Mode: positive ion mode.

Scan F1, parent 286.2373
81.070, 313 [C6H9+]
83.086, 129 [C6H11+]
85.065, 117 [C5H9O+]
95.086, 808 [C7H11+]
97.065, 92 [C6H9O+]
97.101, 36
105.070, 64 [C8H9+]
109.101, 154 [C8H13+]
119.085, 150 [C9H11+]
121.101, 66 [C9H13+]
133.101, 130 [C10H13+]
135.117, 64 [C10H15+]
137.132, 96 [C10H17+]
161.133, 662
179.143, 487
197.153, 276 [C12H21O2+ (loss of C4H11NO)]
214.180, 1000 [C12H24NO2+ (loss of C4H8O)]
215.164, 243 [C12H23O3+ (loss of C4H9N)]
Result: Ion formula C16H32NO3+; adduct and structure open. Retention 14.1 min.

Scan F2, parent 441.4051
182.118, 56 [C10H16NO2+]
200.128, 624 [C10H18NO3+]
296.331, 1000 [C20H42N+]
441.405, 210 [precursor]
Result: C26H53N2O3+; most likely C26H52N2O3 as [M+H]+. No structure assigned. Retention 14.0 min.

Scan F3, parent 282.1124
180.081, 108 [C13H10N+]
194.097, 167 [C14H12N+ (loss of C3H4O3)]
222.092, 1000 [C15H12NO+ (loss of C2H4O2)]
282.113, 647 [precursor]
Result: C17H16NO3+; most likely C17H15NO3 as [M+H]+. No structure assigned. Retention 13.8 min.

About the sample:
Species: Serratia plymuthica
Instrument: Q-Exactive
Preparation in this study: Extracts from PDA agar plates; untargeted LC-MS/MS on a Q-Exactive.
Treatment: monoculture
Medium: PDA agar
Study: Fusarium - Serratia Interaction
Tags: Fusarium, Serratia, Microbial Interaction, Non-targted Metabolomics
